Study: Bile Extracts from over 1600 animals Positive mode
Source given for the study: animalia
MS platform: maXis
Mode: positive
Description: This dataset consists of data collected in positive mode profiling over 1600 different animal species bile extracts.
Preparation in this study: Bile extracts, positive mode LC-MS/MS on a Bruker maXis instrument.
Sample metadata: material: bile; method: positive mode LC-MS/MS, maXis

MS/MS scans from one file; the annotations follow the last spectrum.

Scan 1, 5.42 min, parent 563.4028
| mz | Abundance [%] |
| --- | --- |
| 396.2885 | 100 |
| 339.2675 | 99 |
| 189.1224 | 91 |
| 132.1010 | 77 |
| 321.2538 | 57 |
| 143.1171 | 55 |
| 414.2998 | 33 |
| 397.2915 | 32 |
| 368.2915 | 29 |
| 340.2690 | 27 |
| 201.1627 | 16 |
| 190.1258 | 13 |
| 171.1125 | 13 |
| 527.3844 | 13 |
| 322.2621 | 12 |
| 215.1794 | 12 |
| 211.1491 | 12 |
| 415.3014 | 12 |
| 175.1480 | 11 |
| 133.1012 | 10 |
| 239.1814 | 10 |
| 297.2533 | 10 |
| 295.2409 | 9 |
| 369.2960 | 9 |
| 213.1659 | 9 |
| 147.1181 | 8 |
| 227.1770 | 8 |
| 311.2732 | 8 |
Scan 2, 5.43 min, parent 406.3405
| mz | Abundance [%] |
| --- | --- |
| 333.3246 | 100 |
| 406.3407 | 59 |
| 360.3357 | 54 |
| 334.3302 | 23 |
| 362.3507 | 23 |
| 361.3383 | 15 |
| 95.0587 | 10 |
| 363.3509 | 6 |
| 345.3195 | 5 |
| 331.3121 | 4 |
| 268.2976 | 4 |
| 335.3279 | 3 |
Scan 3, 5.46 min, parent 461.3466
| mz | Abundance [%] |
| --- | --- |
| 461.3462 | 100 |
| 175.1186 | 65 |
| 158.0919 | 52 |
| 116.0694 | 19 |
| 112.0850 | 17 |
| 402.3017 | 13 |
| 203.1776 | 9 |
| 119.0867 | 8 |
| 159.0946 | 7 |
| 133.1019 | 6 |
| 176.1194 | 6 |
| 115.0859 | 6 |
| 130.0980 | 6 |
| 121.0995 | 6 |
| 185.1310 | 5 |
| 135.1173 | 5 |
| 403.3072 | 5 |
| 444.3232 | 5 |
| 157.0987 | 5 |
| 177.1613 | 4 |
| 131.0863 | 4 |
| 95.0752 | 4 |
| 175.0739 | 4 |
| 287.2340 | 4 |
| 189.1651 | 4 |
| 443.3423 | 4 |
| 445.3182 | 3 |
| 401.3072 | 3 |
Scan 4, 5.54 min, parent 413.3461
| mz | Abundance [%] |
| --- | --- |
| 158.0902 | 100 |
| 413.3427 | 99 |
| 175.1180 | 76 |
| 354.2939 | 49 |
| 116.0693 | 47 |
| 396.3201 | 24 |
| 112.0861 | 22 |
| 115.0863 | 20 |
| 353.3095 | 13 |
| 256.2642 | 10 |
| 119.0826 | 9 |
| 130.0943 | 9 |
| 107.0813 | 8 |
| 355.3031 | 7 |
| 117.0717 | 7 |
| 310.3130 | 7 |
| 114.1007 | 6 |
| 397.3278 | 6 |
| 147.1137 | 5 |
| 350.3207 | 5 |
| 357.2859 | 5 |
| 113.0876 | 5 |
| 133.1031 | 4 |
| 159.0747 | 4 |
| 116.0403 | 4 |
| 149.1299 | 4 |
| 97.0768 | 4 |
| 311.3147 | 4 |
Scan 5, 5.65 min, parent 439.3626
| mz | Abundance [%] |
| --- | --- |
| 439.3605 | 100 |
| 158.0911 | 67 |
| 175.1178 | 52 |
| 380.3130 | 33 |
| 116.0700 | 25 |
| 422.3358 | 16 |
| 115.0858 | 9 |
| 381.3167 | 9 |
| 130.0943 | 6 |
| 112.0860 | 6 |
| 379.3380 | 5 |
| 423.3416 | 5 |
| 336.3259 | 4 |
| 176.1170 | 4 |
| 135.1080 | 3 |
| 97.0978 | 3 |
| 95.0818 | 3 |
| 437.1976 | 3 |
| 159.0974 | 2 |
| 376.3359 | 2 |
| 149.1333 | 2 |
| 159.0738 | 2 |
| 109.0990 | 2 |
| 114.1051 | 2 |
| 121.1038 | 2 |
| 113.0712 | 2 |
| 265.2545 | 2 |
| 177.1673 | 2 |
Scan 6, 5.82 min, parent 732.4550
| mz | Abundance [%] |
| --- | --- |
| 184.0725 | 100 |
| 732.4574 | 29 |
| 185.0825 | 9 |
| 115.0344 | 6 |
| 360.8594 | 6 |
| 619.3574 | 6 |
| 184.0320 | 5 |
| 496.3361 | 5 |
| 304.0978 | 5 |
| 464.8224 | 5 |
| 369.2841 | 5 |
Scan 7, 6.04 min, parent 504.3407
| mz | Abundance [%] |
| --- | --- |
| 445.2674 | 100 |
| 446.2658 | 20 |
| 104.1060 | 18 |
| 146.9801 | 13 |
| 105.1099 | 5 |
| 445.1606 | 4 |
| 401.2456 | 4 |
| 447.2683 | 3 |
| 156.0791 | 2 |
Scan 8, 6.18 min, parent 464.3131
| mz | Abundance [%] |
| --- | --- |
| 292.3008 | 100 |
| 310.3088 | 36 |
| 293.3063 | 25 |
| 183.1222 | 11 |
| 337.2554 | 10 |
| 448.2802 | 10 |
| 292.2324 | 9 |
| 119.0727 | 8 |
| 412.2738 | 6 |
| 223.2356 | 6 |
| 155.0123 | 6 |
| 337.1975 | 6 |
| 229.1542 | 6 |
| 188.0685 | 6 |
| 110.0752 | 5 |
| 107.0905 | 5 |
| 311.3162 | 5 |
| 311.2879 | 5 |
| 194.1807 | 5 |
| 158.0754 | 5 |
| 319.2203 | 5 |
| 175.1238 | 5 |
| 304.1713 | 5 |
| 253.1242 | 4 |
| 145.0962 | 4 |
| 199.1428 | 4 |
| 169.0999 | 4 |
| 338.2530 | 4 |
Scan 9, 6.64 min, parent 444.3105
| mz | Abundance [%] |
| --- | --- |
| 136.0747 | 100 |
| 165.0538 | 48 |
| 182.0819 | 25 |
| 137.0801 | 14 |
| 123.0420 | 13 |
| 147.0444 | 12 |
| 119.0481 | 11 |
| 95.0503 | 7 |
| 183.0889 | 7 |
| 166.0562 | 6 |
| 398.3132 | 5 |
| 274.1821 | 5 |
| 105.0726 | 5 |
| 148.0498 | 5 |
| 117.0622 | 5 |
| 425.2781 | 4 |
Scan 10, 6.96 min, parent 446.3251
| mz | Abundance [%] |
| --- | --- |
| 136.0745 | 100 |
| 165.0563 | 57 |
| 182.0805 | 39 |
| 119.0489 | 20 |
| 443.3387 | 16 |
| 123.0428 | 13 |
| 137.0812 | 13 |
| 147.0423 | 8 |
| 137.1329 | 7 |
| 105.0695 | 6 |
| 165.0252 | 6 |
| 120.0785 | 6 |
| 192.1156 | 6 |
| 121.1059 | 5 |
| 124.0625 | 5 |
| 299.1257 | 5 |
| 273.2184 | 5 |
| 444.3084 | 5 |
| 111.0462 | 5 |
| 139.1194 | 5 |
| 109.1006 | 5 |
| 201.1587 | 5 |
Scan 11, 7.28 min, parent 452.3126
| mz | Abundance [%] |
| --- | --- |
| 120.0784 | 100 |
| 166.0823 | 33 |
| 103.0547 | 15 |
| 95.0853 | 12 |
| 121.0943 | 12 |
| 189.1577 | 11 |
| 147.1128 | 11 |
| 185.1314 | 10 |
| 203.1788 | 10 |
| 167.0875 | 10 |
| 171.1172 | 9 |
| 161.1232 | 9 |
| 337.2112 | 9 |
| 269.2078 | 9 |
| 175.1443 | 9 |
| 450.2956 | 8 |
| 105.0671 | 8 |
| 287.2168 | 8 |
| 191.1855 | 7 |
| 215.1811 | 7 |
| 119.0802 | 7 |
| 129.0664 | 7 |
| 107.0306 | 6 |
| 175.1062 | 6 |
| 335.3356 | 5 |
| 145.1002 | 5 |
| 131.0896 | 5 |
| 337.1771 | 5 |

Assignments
1 (563.4028): Ion C32H55N2O6+, likely [M+H]+ of C32H54N2O6; structure open. (p = 0.98).
Candidates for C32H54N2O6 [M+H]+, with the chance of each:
- CCC(C)C(NC(=O)CNC(=O)CCC(C)C1CCC2C3CCC4CC(O)CCC4(C)C3CC(O)C12C)C(=O)O (in silico), p=0.07
- CC(C)CC(NC(=O)CNC(=O)CCC(C)C1CCC2C3CCC4CC(O)CCC4(C)C3CC(O)C12C)C(=O)O (in silico), p=0.03
- something else, p=0.90
Peak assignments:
- 132.1010 C6H14NO2+
- 133.1012 C10H13+
- 143.1171 C7H15N2O+
- 171.1125 C8H15N2O2+
- 175.1480 C13H19+
- 189.1224 C8H17N2O3+
- 201.1627 C15H21+
- 215.1794 C16H23+
- 227.1770 C17H23+
- 295.2409 C22H31+
- 297.2533 C17H33N2O2+
- 311.2732 C23H35+
- 321.2538 C19H33N2O2+
- 339.2675 C24H35O+
- 368.2915 C25H38NO+
- 414.2998 C26H40NO3+
- 527.3844 C32H51N2O4+ (2 H2O lost)
2 (406.3405): Ion C24H44N3O2+, likely [M+H]+ of C24H43N3O2; structure open. Class: Carboxylic acids and derivatives.
Peak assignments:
- 95.0587 C5H7N2+
- 331.3121 C22H39N2+ (C2H5NO2 lost)
- 333.3246 C22H41N2+ (C2H3NO2 lost)
- 360.3357 C23H42N3+ (CH2O2 lost)
- 362.3507 C23H44N3+ (CO2 lost)
- 406.3407 C24H44N3O2+ precursor
3 (461.3466): C26H44N4O3, [M+H]+: FA 20:4 amide of arginine or an isomer (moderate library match). Class: N-acyl amide.
Peak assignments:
- 112.0850 C5H10N3+
- 115.0859 C5H11N2O+
- 116.0694 C5H10NO2+
- 121.0995 C9H13+
- 131.0863 C10H11+
- 133.1019 C10H13+
- 135.1173 C10H15+
- 158.0919 C6H12N3O2+
- 175.1186 C6H15N4O2+
- 185.1310 C14H17+
- 203.1776 C15H23+
- 402.3017 C25H40NO3+ (CH5N3 lost)
- 444.3232 C26H42N3O3+ (NH3 lost)
- 461.3462 C26H45N4O3+ precursor
4 (413.3461): Tentative: C16:0 N-Acyl Arginine (C22H44N4O3, [M+H]+), CCCCCCCCCCCCCCCC(=O)NC(CCCN=C(N)N)C(=O)O, or a close isomer. Chain, branch and double-bond positions are not determined.
Peak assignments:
- 97.0768 C5H9N2+
- 112.0861 C5H10N3+
- 114.1007 C5H12N3+
- 115.0863 C5H11N2O+
- 116.0693 C5H10NO2+
- 158.0902 C6H12N3O2+
- 175.1180 C6H15N4O2+
- 256.2642 C16H34NO+
- 311.3147 C18H39N4+
- 355.3031 C19H39N4O2+ (C3H6O lost)
- 396.3201 C22H42N3O3+ (NH3 lost)
- 413.3427 C22H45N4O3+ precursor
5 (439.3626): Ion C24H47N4O3+, likely [M+H]+ of C24H46N4O3; structure open. Class: Carboxylic acids and derivatives.
Peak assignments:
- 112.0860 C5H10N3+
- 115.0858 C5H11N2O+
- 116.0700 C5H10NO2+
- 158.0911 C6H12N3O2+
- 175.1178 C6H15N4O2+
- 176.1170 C10H14N3+
- 336.3259 C22H42NO+
- 379.3380 C22H43N4O+ (C2H4O2 lost)
- 380.3130 C23H42NO3+ (CH5N3 lost)
- 422.3358 C24H44N3O3+ (NH3 lost)
- 439.3605 C24H47N4O3+ precursor
6 (732.4550): Level 4: C41H67NO8P+.
Peak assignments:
- 184.0725 C5H15NO4P+
- 304.0978 C19H14NO3+
- 732.4574 C41H67NO8P+ precursor
7 (504.3407): Ion formula probably C24H52NNaO6P+. Class: Glycerophospholipids.
Peak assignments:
- 104.1060 C5H14NO+
- 146.9801 C2H5NaO4P+
- 445.2674 C21H43NaO6P+ (C3H9N lost)
- 446.2658 C20H42NNaO6P+ (C4H10 lost)
8 (464.3131): Ion formula C23H47NO6P+; adduct and structure open. Class: Glycerophospholipids. (p = 0.93).
Peak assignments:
- 169.0999 C13H13+
- 292.3008 C20H38N+
- 310.3088 C20H40NO+
- 448.2802 C22H43NO6P+ (CH4 lost)
9 (444.3105): FA 18:2 amide of tyrosine, C27H41NO4, [M+H]+ (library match). Compound class: N-acyl amide.
Peak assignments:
- 119.0481 C8H7O+
- 123.0420 C7H7O2+
- 136.0747 C8H10NO+
- 147.0444 C9H7O2+
- 165.0538 C9H9O3+
- 182.0819 C9H12NO3+
10 (446.3251): Ion formula C27H44NO4+; adduct and structure open. Class: Carboxylic acids and derivatives. (p = 1.00).
Peak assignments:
- 105.0695 C8H9+
- 109.1006 C8H13+
- 119.0489 C8H7O+
- 123.0428 C7H7O2+
- 136.0745 C8H10NO+
- 137.0812 C5H13O4+
- 137.1329 C10H17+
- 147.0423 C9H7O2+
- 182.0805 C9H12NO3+
- 273.2184 C19H29O+
11 (452.3126): Ion formula C29H42NO3+; adduct and structure open.
Peak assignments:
- 95.0853 C7H11+
- 103.0547 C8H7+
- 145.1002 C11H13+
- 171.1172 C13H15+
- 185.1314 C14H17+
- 203.1788 C15H23+
- 269.2078 C16H29O3+
- 337.1771 C22H25O3+
